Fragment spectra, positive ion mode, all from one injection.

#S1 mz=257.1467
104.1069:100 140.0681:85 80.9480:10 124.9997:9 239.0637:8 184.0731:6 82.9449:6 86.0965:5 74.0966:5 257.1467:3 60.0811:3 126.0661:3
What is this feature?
Ion formula C10H22N2NaO4+; adduct and structure open. Estimated probability 0.93. RT 19 s.
Peaks:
  74.0966 C4H12N+
  86.0965 C5H12N+
  104.1069 C5H14NO+
  140.0681 C5H11NNaO2+
  257.1467 C10H22N2NaO4+ (precursor)

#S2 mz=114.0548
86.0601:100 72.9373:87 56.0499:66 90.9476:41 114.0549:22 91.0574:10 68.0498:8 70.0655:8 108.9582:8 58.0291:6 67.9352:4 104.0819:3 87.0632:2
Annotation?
Ion formula C5H8NO2+; adduct and structure open. Estimated probability 1.00. RT 28 s.
Peaks:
  56.0499 C3H6N+ (loss of C2H2O2)
  58.0291 C2H4NO+ (loss of C3H4O)
  68.0498 C4H6N+ (loss of CH2O2)
  70.0655 C4H8N+ (loss of CO2)
  86.0601 C4H8NO+ (loss of CO)
  114.0549 C5H8NO2+ (precursor)

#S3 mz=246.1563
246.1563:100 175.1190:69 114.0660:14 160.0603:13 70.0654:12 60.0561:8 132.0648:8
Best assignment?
C9H20N5O3+; most likely C9H19N5O3 as [M+H]+. No structure assigned. Estimated probability 0.90. RT 152 s.
Peaks:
  70.0654 C4H8N+
  114.0660 C4H8N3O+
  132.0648 C5H10NO3+
  175.1190 C6H15N4O2+ (loss of C3H5NO)
  246.1563 C9H20N5O3+ (precursor)
Candidates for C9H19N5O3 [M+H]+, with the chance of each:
  alanylarginine, CC(N)C(=O)NC(CCCN=C(N)N)C(=O)O 0.19
  Arginylalanine, CC(NC(=O)C(N)CCCNC(=N)N)C(=O)O 0.06
  not listed 0.75

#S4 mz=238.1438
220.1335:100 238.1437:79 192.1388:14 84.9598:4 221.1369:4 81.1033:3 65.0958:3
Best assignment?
C13H20NO3+; most likely C13H19NO3 as [M+H]+. No structure assigned. Estimated probability 0.81. RT 160 s.
Peaks:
  192.1388 C12H18NO+ (loss of CH2O2)
  220.1335 C13H18NO2+ (loss of H2O)
  238.1437 C13H20NO3+ (precursor)

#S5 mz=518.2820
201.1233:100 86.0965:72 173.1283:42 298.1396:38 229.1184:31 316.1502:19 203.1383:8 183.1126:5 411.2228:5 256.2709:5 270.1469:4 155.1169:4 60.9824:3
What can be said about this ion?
C22H40N5O9+; most likely C22H39N5O9 as [M+H]+. No structure assigned. Estimated probability 0.99. RT 162 s.
Peaks:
  86.0965 C5H12N+
  173.1283 C8H17N2O2+
  183.1126 C9H15N2O2+
  201.1233 C9H17N2O3+
  203.1383 C9H19N2O3+
  229.1184 C10H17N2O4+
  298.1396 C13H20N3O5+
  316.1502 C13H22N3O6+
  411.2228 C19H31N4O6+

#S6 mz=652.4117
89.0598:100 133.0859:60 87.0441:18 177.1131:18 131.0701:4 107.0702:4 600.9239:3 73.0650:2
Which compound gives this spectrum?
Level 3: C28H58O15 | [M+NH4]+ | HO-PEG14-OH or isomer | OCCOCCOCCOCCOCCOCCOCCOCCOCCOCCOCCOCCOCCOCCO. RT 186 s.
Peaks:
  73.0650 C4H9O+
  87.0441 C4H7O2+
  89.0598 C4H9O2+
  131.0701 C6H11O3+
  133.0859 C6H13O3+

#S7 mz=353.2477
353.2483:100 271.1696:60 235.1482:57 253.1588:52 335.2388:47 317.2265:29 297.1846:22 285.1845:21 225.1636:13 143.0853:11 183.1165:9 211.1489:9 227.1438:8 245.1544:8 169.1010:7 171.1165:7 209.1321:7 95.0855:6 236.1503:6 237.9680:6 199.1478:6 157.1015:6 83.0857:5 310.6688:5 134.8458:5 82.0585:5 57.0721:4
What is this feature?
Ion formula C24H33O2+; adduct and structure open. Likely class: Steroids and steroid derivatives. Estimated probability 0.99. RT 276 s.
Peaks:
  83.0857 C6H11+
  95.0855 C7H11+
  143.0853 C11H11+
  157.1015 C12H13+
  169.1010 C13H13+
  171.1165 C13H15+
  183.1165 C14H15+
  199.1478 C15H19+
  209.1321 C16H17+
  211.1489 C16H19+
  225.1636 C17H21+
  227.1438 C16H19O+
  235.1482 C18H19+
  245.1544 C16H21O2+
  253.1588 C18H21O+
  271.1696 C18H23O2+ (loss of C6H10)
  285.1845 C19H25O2+ (loss of C5H8)
  297.1846 C20H25O2+ (loss of C4H8)
  317.2265 C24H29+ (loss of 2 H2O)
  353.2483 C24H33O2+ (precursor)

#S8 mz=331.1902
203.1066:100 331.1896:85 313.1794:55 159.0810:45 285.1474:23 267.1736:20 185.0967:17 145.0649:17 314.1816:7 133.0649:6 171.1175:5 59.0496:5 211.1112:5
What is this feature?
Ion formula C20H27O4+; adduct and structure open. Estimated probability 1.00. RT 276 s.
Peaks:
  59.0496 C3H7O+
  133.0649 C9H9O+
  145.0649 C10H9O+
  159.0810 C11H11O+
  171.1175 C13H15+
  185.0967 C13H13O+
  203.1066 C13H15O2+
  211.1112 C15H15O+
  267.1736 C19H23O+ (loss of CH2O2 + H2O)
  285.1474 C18H21O3+ (loss of C2H6O)
  313.1794 C20H25O3+ (loss of H2O)
  331.1896 C20H27O4+ (precursor)

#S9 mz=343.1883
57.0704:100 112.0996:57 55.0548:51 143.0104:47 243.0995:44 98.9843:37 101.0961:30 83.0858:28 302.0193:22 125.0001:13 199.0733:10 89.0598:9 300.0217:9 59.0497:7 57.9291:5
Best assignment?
C14H32O7P+; most likely C14H31O7P as [M+H]+. No structure assigned. Estimated probability 0.93. RT 284 s.
Peaks:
  55.0548 C4H7+
  57.0704 C4H9+
  59.0497 C3H7O+
  83.0858 C6H11+
  89.0598 C4H9O2+
  98.9843 H4O4P+
  101.0961 C6H13O+
  125.0001 C2H6O4P+
  143.0104 C2H8O5P+
  199.0733 C6H16O5P+
  243.0995 C8H20O6P+
Candidates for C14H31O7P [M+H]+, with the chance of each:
  bis(2-butoxyethyl) 2-hydroxyethyl phosphate, CCCCOCCOP(=O)(OCCO)OCCOCCCC 0.30
  CCCCOCCOCCOP(=O)(O)OCCOCCCC (in silico) 0.11
  not listed 0.59

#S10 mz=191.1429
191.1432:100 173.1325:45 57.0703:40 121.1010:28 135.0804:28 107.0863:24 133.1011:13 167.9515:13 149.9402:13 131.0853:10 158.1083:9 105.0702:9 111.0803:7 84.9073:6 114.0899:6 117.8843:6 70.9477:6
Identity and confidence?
Ion formula C13H19O+; adduct and structure open. Estimated probability 1.00. RT 293 s.
Peaks:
  57.0703 C4H9+
  105.0702 C8H9+ (loss of C5H10O)
  107.0863 C8H11+ (loss of C5H8O)
  111.0803 C7H11O+ (loss of C6H8)
  121.1010 C9H13+ (loss of C4H6O)
  131.0853 C10H11+ (loss of C3H8O)
  133.1011 C10H13+ (loss of C3H6O)
  135.0804 C9H11O+ (loss of C4H8)
  158.1083 C12H14+•
  173.1325 C13H17+ (loss of H2O)
  191.1432 C13H19O+ (precursor)

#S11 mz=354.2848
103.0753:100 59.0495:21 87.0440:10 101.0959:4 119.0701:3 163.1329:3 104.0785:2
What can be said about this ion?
C17H40NO6+; most likely C17H36O6 as [M+NH4]+. No structure assigned. Estimated probability 0.95. RT 344 s.
Peaks:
  59.0495 C3H7O+
  87.0440 C4H7O2+
  103.0753 C5H11O2+
Candidates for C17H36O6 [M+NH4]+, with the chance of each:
  CCCCOCCOCCOCOCCOCCOCCCC 0.42
  not listed 0.58

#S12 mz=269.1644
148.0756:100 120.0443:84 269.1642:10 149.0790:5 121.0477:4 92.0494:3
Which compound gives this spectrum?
[M+H]+ of C17H20N2O: 1,3-diethyldiphenylurea, CCN(C(=O)N(CC)c1ccccc1)c1ccccc1. Estimated probability 0.94. RT 351 s.
Peaks:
  120.0443 C7H6NO+
  148.0756 C9H10NO+ (piece *C(=O)N(CC)c1ccccc1)
  269.1642 C17H21N2O+ (precursor)
Candidates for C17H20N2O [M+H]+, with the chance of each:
  1,3-diethyldiphenylurea, CCN(C(=O)N(CC)c1ccccc1)c1ccccc1 0.94
  not listed 0.06

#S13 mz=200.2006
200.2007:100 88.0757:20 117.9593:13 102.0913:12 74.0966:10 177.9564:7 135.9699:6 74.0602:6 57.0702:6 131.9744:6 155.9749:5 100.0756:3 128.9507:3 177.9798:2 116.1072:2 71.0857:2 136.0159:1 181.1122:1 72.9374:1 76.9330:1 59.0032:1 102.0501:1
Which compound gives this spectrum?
C12H26NO+; most likely C12H25NO as [M+H]+. No structure assigned. Estimated probability 0.97. RT 359 s.
Peaks:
  57.0702 C4H9+
  71.0857 C5H11+
  74.0602 C3H8NO+
  74.0966 C4H12N+
  88.0757 C4H10NO+
  100.0756 C5H10NO+
  102.0913 C5H12NO+ (loss of C7H14)
  116.1072 C6H14NO+ (loss of C6H12)
  200.2007 C12H26NO+ (precursor)
Candidates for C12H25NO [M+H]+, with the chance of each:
  N,N-diethyloctanamide, CCCCCCCC(=O)N(CC)CC 0.09
  Dodecanamide, CCCCCCCCCCCC(N)=O 0.07
  not listed 0.84

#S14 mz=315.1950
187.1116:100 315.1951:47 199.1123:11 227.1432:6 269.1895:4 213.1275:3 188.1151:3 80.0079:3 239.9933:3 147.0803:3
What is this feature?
1,4a-dimethyl-9-oxo-7-propan-2-yl-3,4,10,10a-tetrahydro-2H-phenanthrene-1-carboxylic acid, C20H26O3, [M+H]+, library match (level 2). SMILES CC(C)c1ccc2c(c1)C(=O)CC1C(C)(C(=O)O)CCCC21C. RT 364 s.
Peaks:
  147.0803 C10H11O+
  187.1116 C13H15O+
  199.1123 C14H15O+
  213.1275 C15H17O+
  227.1432 C16H19O+ (loss of C4H8O2)
  269.1895 C19H25O+ (loss of CH2O2)
  315.1951 C20H27O3+ (precursor)

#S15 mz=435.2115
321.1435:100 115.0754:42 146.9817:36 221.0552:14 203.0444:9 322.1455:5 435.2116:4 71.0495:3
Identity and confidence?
C18H37NaO8P+; most likely C18H37O8P as [M+Na]+. No structure assigned. Estimated probability 0.98. RT 373 s.
Peaks:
  115.0754 C6H11O2+
  146.9817 C2H5NaO4P+
  203.0444 C6H13NaO4P+
  221.0552 C6H15NaO5P+
  321.1435 C12H27NaO6P+
  435.2116 C18H37NaO8P+ (precursor)
Candidates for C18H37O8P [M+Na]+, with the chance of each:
  bis(2-butoxyethyl) 2-(4-oxobutoxy)ethyl phosphate, CCCCOCCOP(=O)(OCCOCCCC)OCCOCCCC=O 0.11
  CCCCOCCOP(=O)(OCCOCCCC)OCCOC(=O)CCC (in silico) 0.08
  CCCCOCCOP(=O)(OCCOCCCC)OCCOC(=O)C(C)C (in silico) 0.03
  not listed 0.78

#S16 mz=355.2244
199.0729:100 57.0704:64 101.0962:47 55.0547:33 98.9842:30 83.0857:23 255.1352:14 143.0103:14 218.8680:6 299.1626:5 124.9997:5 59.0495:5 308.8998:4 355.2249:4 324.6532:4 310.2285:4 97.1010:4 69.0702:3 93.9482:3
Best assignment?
C16H36O6P+; most likely C16H35O6P as [M+H]+. No structure assigned. Estimated probability 0.96. RT 387 s.
Peaks:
  55.0547 C4H7+
  57.0704 C4H9+
  59.0495 C3H7O+
  83.0857 C6H11+
  98.9842 H4O4P+
  101.0962 C6H13O+
  124.9997 C2H6O4P+
  143.0103 C2H8O5P+
  199.0729 C6H16O5P+
  255.1352 C10H24O5P+
  299.1626 C12H28O6P+ (loss of C4H8)
  355.2249 C16H36O6P+ (precursor)
Candidates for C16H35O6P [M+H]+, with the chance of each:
  CCCCOCCOP(=O)(OCCCC)OCCOCCCC (in silico) 0.22
  not listed 0.78

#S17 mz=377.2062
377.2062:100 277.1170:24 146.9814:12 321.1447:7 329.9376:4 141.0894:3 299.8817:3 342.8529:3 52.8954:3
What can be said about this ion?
C16H35NaO6P+; most likely C16H35O6P as [M+Na]+. No structure assigned. Likely class: Organic phosphoric acids and derivatives. Estimated probability 0.94. RT 387 s.
Peaks:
  141.0894 C6H14NaO2+
  146.9814 C2H5NaO4P+
  277.1170 C10H23NaO5P+
  321.1447 C12H27NaO6P+ (loss of C4H8)
  377.2062 C16H35NaO6P+ (precursor)
Candidates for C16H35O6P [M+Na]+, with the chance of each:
  CCCCOCCOP(=O)(OCCCC)OCCOCCCC (in silico) 0.22
  not listed 0.78

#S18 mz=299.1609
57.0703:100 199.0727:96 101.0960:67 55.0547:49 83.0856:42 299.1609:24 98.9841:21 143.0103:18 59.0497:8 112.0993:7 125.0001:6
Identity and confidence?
[M+H]+, C12H27O6P, P(=O)(O)(OCCOCCCC)OCCOCCCC, Bis(2-butoxyethyl) hydrogen phosphate [level 2]. RT 395 s.
Peaks:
  55.0547 C4H7+
  57.0703 C4H9+ (piece *CCCC)
  59.0497 C3H7O+
  83.0856 C6H11+
  98.9841 H4O4P+
  101.0960 C6H13O+ (piece *CCOCCCC)
  143.0103 C2H8O5P+
  199.0727 C6H16O5P+ (piece *OP(=O)(O)OCCOCCCC)
  299.1609 C12H28O6P+ (precursor)

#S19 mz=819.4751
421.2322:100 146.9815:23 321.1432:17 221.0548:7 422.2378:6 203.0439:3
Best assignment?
Ion formula C36H78NaO14P2+; adduct and structure open. Likely class: Organic phosphoric acids and derivatives. Estimated probability 0.99. RT 395 s.
Peaks:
  221.0548 C6H15NaO5P+
  321.1432 C12H27NaO6P+
  421.2322 C18H39NaO7P+

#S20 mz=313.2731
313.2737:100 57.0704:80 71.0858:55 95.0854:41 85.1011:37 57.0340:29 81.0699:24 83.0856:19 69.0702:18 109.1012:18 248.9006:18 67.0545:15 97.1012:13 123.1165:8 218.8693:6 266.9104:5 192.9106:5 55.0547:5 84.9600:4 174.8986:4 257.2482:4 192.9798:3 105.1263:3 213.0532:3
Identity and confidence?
Ion formula C19H37O3+; adduct and structure open. Estimated probability 1.00. RT 467 s.
Peaks:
  55.0547 C4H7+
  57.0340 C3H5O+
  57.0704 C4H9+
  67.0545 C5H7+
  69.0702 C5H9+
  71.0858 C5H11+
  81.0699 C6H9+
  83.0856 C6H11+
  85.1011 C6H13+
  95.0854 C7H11+
  97.1012 C7H13+
  109.1012 C8H13+
  123.1165 C9H15+
  257.2482 C16H33O2+ (loss of C3H4O)
  313.2737 C19H37O3+ (precursor)

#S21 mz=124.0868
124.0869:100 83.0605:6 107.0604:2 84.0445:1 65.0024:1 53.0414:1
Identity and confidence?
Ion formula C6H10N3+; adduct and structure open. Estimated probability 1.00. RT 702 s.
Peaks:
  83.0605 C4H7N2+ (loss of C2H3N)
  107.0604 C6H7N2+ (loss of NH3)
  124.0869 C6H10N3+ (precursor)

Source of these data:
Sample origin: Rattus norvegicus
Mass spectrometer: Q Exactive
Preparation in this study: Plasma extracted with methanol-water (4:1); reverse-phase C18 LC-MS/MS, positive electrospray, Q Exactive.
Material: blood plasma
Latitude and longitude as deposited: 40.10 N, 102.50 W
Treatment: control diet
Light cycle: circadian disruption
Strain: Sprague-Dawley
Extract: methanol-water (4:1)
Time: day 60
Method: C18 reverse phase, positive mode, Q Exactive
Data set: ONR Primary - Rat - plasma
MassIVE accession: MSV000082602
